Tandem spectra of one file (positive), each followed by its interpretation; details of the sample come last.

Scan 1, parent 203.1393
72.081	100	C4H10N+
86.097	31	C5H12N+
104.071	11	C4H10NO2+ loss of C5H9NO
112.112	5	C7H14N+ loss of C2H5NO3
132.102	27	C6H14NO2+ loss of C3H5NO
134.997	7
160.976	8
-> Likely formula C9H18N2O3 ([M+H]+, ion C9H19N2O3+). Likely class: Carboxylic acids and derivatives. (p = 0.97). tR 192 s.

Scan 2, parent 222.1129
91.054	39	C7H7+
107.049	6	C7H7O+
118.041	13	C8H6O+•
119.049	66	C8H7O+
135.044	34	C8H7O2+ loss of C4H9NO
140.034	4	C6H6NO3+ loss of C6H10
158.045	4
163.039	16	C9H7O3+ loss of C3H9N
178.123	49	C11H16NO+ loss of CO2
222.113	100	C12H16NO3+ (precursor)
-> Composition C12H16NO3+; not identified further. (p = 1.00). tR 187 s.

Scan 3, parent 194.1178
87.044	5	C4H7O2+
98.060	6	C5H8NO+ loss of C6H8O
106.065	5	C7H8N+ loss of C4H8O2
107.049	13	C7H7O+ loss of C4H9NO
108.044	4	C6H6NO+ loss of C5H10O
135.044	97	C8H7O2+ loss of C3H9N
148.076	16	C9H10NO+ loss of C2H6O
152.071	5	C8H10NO2+ loss of C3H6
166.087	9	C9H12NO2+ loss of C2H4
176.071	5
194.118	100	C11H16NO2+ (precursor)
-> Composition C11H16NO2+; not identified further. (p = 1.00). tR 189 s.
Candidates, with the chance of each: isoproterenol, CC(C)NCC(O)c1ccc(O)c(O)c1 as [M+H-H2O]+: 14%; 2-phenyl-2-(propan-2-ylamino)acetic acid, CC(C)NC(C(=O)O)c1ccccc1 as [M+H]+: 6%; (4-carboxyphenyl)methyl-trimethylazanium, C[N+](C)(C)Cc1ccc(C(=O)O)cc1 as [M]+: 5%; 2-phenyl-2-(propylamino)acetic acid, CCCNC(C(=O)O)c1ccccc1 as [M+H]+: 4%; something else: 71%

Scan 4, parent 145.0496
71.050	26	C4H7O+ loss of C2H2O3
81.034	10	C5H5O+ loss of CH2O2 + H2O
85.029	9	C4H5O2+ loss of C2H4O2
99.044	100	C5H7O2+ loss of CH2O2
127.039	23	C6H7O3+ loss of H2O
145.050	16	C6H9O4+ (precursor)
-> Composition C6H9O4+; not identified further. (p = 1.00). tR 186 s.

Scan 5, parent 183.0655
71.050	14	C4H7O+
79.055	10	C6H7+
81.034	21	C5H5O+
81.070	29	C6H9+
83.049	14	C5H7O+
85.029	25	C4H5O2+ loss of C5H6O2
91.055	13	C7H7+ loss of C2H4O4
93.070	9	C7H9+ loss of C2H2O4
95.049	53	C6H7O+ loss of C3H4O3
97.028	16	C5H5O2+ loss of C4H6O2
99.044	28	C5H7O2+ loss of C4H4O2
101.024	73	C4H5O3+ loss of C5H6O
109.029	27	C6H5O2+ loss of C3H6O2
109.065	73	C7H9O+ loss of C2H2O3
111.044	53	C6H7O2+ loss of C3H4O2
113.060	32	C6H9O2+ loss of C3H2O2
113.964	12
119.049	11	C8H7O+ loss of CH2O2 + H2O
123.044	70	C7H7O2+ loss of C2H4O2
123.081	13
127.076	17	C7H11O2+ loss of C2O2
132.959	15
134.997	12
136.076	10
137.060	100	C8H9O2+ loss of CH2O2
137.079	16
141.055	83	C7H9O3+ loss of C2H2O
146.996	11
147.045	10	C9H7O2+ loss of 2 H2O
155.071	17	C8H11O3+ loss of CO
155.975	19
161.013	12
165.055	67	C9H9O3+ loss of H2O
173.013	20
177.957	11
183.066	93	C9H11O4+ (precursor)
-> Composition C9H11O4+; not identified further. (p = 1.00). tR 193 s.

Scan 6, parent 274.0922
81.034	7	C5H5O+
84.045	41	C4H6NO+
84.081	8	C5H10N+
86.097	15	C5H12N+
97.029	91	C5H5O2+
98.976	5
109.029	18	C6H5O2+
114.055	18	C5H8NO2+
116.986	8
126.055	5	C6H8NO2+
127.039	7	C6H7O3+
130.050	100	C5H8NO3+
134.997	6
142.050	20	C6H8NO3+
144.102	8	C7H14NO2+
154.050	11	C7H8NO3+
157.134	7
161.129	7
164.071	15	C9H10NO2+
177.007	4
192.066	24	C10H10NO3+ loss of CH6O4
210.077	4	C10H12NO4+ loss of CH2O2 + H2O
226.071	19	C10H12NO5+ loss of CH4O2
238.071	58	C11H12NO5+ loss of 2 H2O
256.082	24	C11H14NO6+ loss of H2O
274.089	6
-> Composition C11H16NO7+; not identified further. Likely class: Carboxylic acids and derivatives. (p = 0.99). tR 193 s.
Candidates for C11H17NO8 [M+H-H2O]+, with the chance of each: N-Fructosyl pyroglutamate, O=C(O)C1CCC(=O)N1CC1(O)OC(CO)C(O)C1O: 12%; O=C(O)C1CCC(=O)N1CC1(O)OCC(O)C(O)C1O: 7%; O=C(CN1C(=O)CCC1C(=O)O)C(O)C(O)C(O)CO: 4%; something else: 77%

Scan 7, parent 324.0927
81.034	33
84.045	98	C4H6NO+
85.029	16	C4H5O2+
96.044	19
97.029	93	C5H5O2+
98.060	11
102.055	21	C4H8NO2+
106.065	7
114.055	13	C5H8NO2+
126.055	26	C6H8NO2+
130.050	33	C5H8NO3+
134.060	55
136.076	12	C8H10NO+
141.019	10	C6H5O4+
142.050	7	C6H8NO3+
148.061	18	C5H10NO4+
158.045	6	C6H8NO4+
162.055	41
172.061	6	C7H10NO4+
178.050	10	C9H8NO3+
180.066	33	C9H10NO3+
196.060	8	C9H10NO4+
206.045	25	C10H8NO4+
208.061	61	C10H10NO4+
214.071	11	C9H12NO5+
224.056	26	C10H10NO5+
226.071	71	C10H12NO5+ loss of CH6O5
232.082	7
242.066	15	C10H12NO6+ loss of CH6O4
252.051	7	C11H10NO6+ loss of H8O4
260.077	36	C10H14NO7+ loss of CH2O2 + H2O
270.061	24	C11H12NO7+ loss of 3 H2O
278.087	17	C10H16NO8+ loss of CH2O2
288.071	100	C11H14NO8+ loss of 2 H2O
306.082	70	C11H16NO9+ loss of H2O
324.093	45	C11H18NO10+ (precursor)
-> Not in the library, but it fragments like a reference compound (O=CC(NC(CCC(=O)O)C(=O)O)C(O)C(O)C(O)CO) offset by +13.9793 = +O -H2. 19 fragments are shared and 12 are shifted. Likely C11H17NO10, observed as [M+H]+. The formula is firmer than the structure. tR 191 s.

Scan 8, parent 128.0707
80.050	5	C5H6N+ loss of CH4O2
82.065	100	C5H8N+ loss of CH2O2
100.076	14	C5H10NO+ loss of CO
110.032	5
110.060	16	C6H8NO+ loss of H2O
128.071	88	C6H10NO2+ (precursor)
-> Composition C6H10NO2+; not identified further. (p = 1.00). tR 187 s.

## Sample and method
Source: Solanum lycopersicum
MS platform: Q Exactive
Preparation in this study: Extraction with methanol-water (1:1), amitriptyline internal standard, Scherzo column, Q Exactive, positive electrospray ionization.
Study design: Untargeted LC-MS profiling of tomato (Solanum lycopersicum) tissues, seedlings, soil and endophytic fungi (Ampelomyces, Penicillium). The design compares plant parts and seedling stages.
Extract: methanol-water (1:1)
Material: Placenta
Method: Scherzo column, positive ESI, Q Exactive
Title: Tomato Endophyte Positive Mode
